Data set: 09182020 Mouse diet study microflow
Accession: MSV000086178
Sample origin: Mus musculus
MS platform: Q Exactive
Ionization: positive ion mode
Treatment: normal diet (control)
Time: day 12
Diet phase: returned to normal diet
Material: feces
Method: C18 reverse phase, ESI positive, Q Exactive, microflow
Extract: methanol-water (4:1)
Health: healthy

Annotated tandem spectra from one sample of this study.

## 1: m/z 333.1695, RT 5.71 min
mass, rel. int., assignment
81.0706, 24, C6H9+
95.0862, 56, C7H11+
123.0806, 40, C8H11O+
151.0755, 234, C9H11O2+
165.0551, 23, C9H9O3+
165.0911, 76, C10H13O2+
175.0757, 23, C11H11O2+
177.0549, 138, C10H9O3+
177.0909, 58, C11H13O2+
189.0912, 73, C12H13O2+
191.0701, 28, C11H11O3+
191.1069, 71, C12H15O2+
193.0860, 29, C11H13O3+
195.0653, 271, C10H11O4+
201.0914, 30, C13H13O2+
203.1069, 49, C13H15O2+
205.1227, 22, C13H17O2+
207.0656, 31, C11H11O4+
217.0864, 146, C13H13O3+
219.1021, 42, C13H15O3+
235.0968, 73, C13H15O4+
241.1225, 26, C16H17O2+
259.1694, 26, C17H23O2+
269.1551, 37, C18H21O2+
287.1642, 61, C18H23O3+
297.1488, 58, C19H21O3+
315.1594, 270, C19H23O4+
333.1698, 1000, precursor
Annotation: The ion is C19H25O5+. (p = 0.99)

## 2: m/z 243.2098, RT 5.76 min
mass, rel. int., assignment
79.0551, 12, C6H7+
81.0706, 117, C6H9+
91.0547, 19, C7H7+
93.0705, 45, C7H9+
95.0861, 100, C7H11+
105.0704, 54, C8H9+
107.0859, 76, C8H11+
109.1018, 59, C8H13+
119.0860, 42, C9H11+
121.1015, 60, 
123.1172, 17, C9H15+
131.0858, 22, C10H11+
133.1013, 82, C10H13+
135.1170, 107, C10H15+
145.1012, 29, C11H13+
147.1170, 120, C11H15+
149.1325, 99, C11H17+
159.1170, 40, C12H15+
161.1327, 73, C12H17+
163.1481, 19, C12H19+
173.1324, 51, C13H17+
183.1177, 20, 
187.1482, 117, C14H19+
201.1643, 41, C15H21+
210.1400, 14, 
215.1796, 16, C16H23+
225.1642, 48, 
243.2109, 1000, precursor
Annotation: The ion is C18H27+. (p = 1.00)

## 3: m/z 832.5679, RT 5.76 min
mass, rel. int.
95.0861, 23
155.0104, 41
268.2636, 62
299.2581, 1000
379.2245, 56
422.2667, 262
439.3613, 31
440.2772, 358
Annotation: Unknown.

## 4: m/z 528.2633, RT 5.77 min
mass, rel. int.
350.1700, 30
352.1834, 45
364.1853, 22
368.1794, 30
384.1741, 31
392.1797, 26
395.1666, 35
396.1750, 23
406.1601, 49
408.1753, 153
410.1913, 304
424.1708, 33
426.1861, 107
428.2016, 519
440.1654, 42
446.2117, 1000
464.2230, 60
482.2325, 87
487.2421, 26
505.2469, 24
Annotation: No annotation.

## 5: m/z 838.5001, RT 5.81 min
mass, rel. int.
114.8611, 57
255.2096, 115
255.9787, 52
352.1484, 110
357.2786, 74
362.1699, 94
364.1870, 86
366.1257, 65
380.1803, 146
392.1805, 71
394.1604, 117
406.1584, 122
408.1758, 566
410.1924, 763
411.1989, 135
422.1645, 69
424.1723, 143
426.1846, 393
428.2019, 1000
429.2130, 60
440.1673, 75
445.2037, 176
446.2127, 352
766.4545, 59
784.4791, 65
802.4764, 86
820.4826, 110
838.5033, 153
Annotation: Unknown.

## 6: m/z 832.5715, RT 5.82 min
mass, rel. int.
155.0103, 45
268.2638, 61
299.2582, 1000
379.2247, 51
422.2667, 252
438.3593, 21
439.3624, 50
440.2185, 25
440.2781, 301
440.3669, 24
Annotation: No confident match or formula.

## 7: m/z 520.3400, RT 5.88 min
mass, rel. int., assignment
86.0971, 182, C5H12N+
104.1075, 814, C5H14NO+
125.0001, 75, C2H6O4P+
184.0735, 1000, C5H15NO4P+
502.3288, 91, C26H49NO6P+
520.3401, 231, precursor
Annotation: Level 3: LPC 18:2 | C26H50NO7P | [M+H]+.

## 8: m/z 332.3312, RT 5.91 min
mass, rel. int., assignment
91.0548, 304, C7H7+
223.0644, 22, 
225.0430, 10, 
240.2442, 10, 
240.2688, 202, C16H34N+
285.8546, 7, 
308.8686, 10, 
317.1859, 6, 
332.3314, 1000, precursor
Annotation: [M]+ of C23H42N: Benzyl-dimethyl-tetradecylammonium, CCCCCCCCCCCCCC[N+](C)(C)Cc1ccccc1, or an isomer much like it. (p = 0.90).
Candidates for C23H42N [M]+, with the chance of each: Benzyl-dimethyl-tetradecylammonium, CCCCCCCCCCCCCC[N+](C)(C)Cc1ccccc1 0.90; not listed 0.10

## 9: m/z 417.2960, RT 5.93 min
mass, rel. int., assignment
81.0704, 52, C6H9+
83.0861, 52, C6H11+
88.0398, 41, C3H6NO2+
95.0860, 52, C7H11+
97.1017, 64, C7H13+
106.0503, 462, C3H8NO3+
109.1017, 40, C8H13+
116.0347, 143, C4H6NO3+
121.1018, 32, 
123.1174, 53, C9H15+
135.1169, 49, C10H15+
145.0609, 1000, C5H9N2O3+
149.0966, 46, C10H13O+
149.1329, 36, 
151.0753, 87, C9H11O2+
163.0714, 85, C5H11N2O4+
187.0716, 56, C7H11N2O4+
191.1067, 64, C12H15O2+
205.1221, 29, 
219.2112, 73, C16H27+
237.2213, 61, C16H29O+
255.2111, 27, 
266.2481, 232, C17H32NO+
284.2585, 268, C17H34NO2+
312.2535, 419, C18H34NO3+
358.2825, 30, 
381.2754, 152, C21H37N2O4+
399.2852, 349, C21H39N2O5+
Annotation: C21H41N2O6+; most likely C21H40N2O6 as [M+H]+. No structure assigned. Class: Carboxylic acids and derivatives. (p = 0.97).
Candidates for C21H40N2O6 [M+H]+, with the chance of each: CCCCCCCCCCCCCC(O)CC(=O)NCC(=O)NC(CO)C(=O)O (in silico) 0.15; CC(C)CCCCCCCCCCC(O)CC(=O)NCC(=O)NC(CO)C(=O)O (in silico) 0.06; not listed 0.79

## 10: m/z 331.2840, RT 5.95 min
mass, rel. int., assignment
81.0706, 678, C6H9+
83.0862, 766, C6H11+
93.0704, 269, C7H9+
95.0861, 748, C7H11+
97.0653, 177, C6H9O+
97.1017, 917, C7H13+
105.0703, 131, C8H9+
107.0860, 220, C8H11+
109.1017, 538, C8H13+
111.1173, 449, C8H15+
119.0860, 225, C9H11+
121.1015, 450, 
123.1171, 316, C9H15+
133.1014, 337, C10H13+
135.1170, 465, C10H15+
137.1326, 128, C10H17+
147.1170, 257, C11H15+
149.1327, 388, C11H17+
161.1324, 295, C12H17+
163.1484, 379, C12H19+
165.1274, 165, C11H17O+
175.1486, 279, C13H19+
189.1635, 201, 
193.1588, 134, 
245.2268, 790, C18H29+
263.2369, 1000, C18H31O+
281.2477, 412, C18H33O2+
313.2745, 201, C19H37O3+
Annotation: C19H39O4+; most likely C19H38O4 as [M+H]+. No structure assigned. Class: Fatty Acyls. (p = 0.99).
Candidates for C19H38O4 [M+H]+, with the chance of each: methyl 10,18-dihydroxyoctadecanoate, COC(=O)CCCCCCCCC(O)CCCCCCCCO 0.17; methyl 9,18-dihydroxyoctadecanoate, COC(=O)CCCCCCCC(O)CCCCCCCCCO 0.16; methyl 9,10-dihydroxyoctadecanoate, CCCCCCCCC(O)C(O)CCCCCCCC(=O)OC 0.06; not listed 0.61

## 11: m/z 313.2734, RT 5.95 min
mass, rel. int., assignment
79.0550, 134, C6H7+
81.0706, 842, C6H9+
83.0862, 853, C6H11+
93.0704, 282, C7H9+
95.0861, 863, C7H11+
97.0654, 172, C6H9O+
97.1017, 1000, C7H13+
105.0703, 133, C8H9+
107.0859, 310, C8H11+
109.1016, 579, C8H13+
111.0808, 167, C7H11O+
111.1172, 364, C8H15+
119.0859, 235, C9H11+
121.1015, 492, 
123.1171, 305, C9H15+
133.1013, 301, C10H13+
135.1170, 431, C10H15+
147.1170, 336, C11H15+
149.1327, 414, C11H17+
161.1326, 278, C12H17+
163.1482, 321, C12H19+
165.1277, 141, C11H17O+
175.1484, 226, 
189.1641, 155, 
245.2265, 505, C18H29+
263.2373, 576, C18H31O+
281.2477, 178, C18H33O2+
313.2740, 256, precursor
Annotation: The ion is C19H37O3+. Class: Fatty Acyls. (p = 0.99)

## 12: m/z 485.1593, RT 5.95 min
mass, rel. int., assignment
95.0497, 38, 
95.0863, 40, C7H11+
107.0495, 269, C7H7O+
121.0654, 199, C8H9O+
133.1011, 45, C10H13+
165.0183, 195, C8H5O4+
177.0184, 273, C9H5O4+
183.0291, 254, C8H7O5+
195.0291, 720, C9H7O5+
253.0509, 131, C15H9O4+
271.0602, 404, C15H11O5+
273.0760, 181, C15H13O5+
285.0762, 507, C16H13O5+
289.0718, 134, C15H13O6+
297.0758, 968, C17H13O5+
327.0096, 45, 
373.1090, 58, C23H17O5+
379.1184, 564, C22H19O6+
391.1181, 1000, C23H19O6+
423.7117, 51, 
455.4543, 44, 
463.0606, 44, 
Annotation: C29H25O7+; most likely C29H24O7 as [M+H]+. No structure assigned. Class: Diarylheptanoids. (p = 1.00)
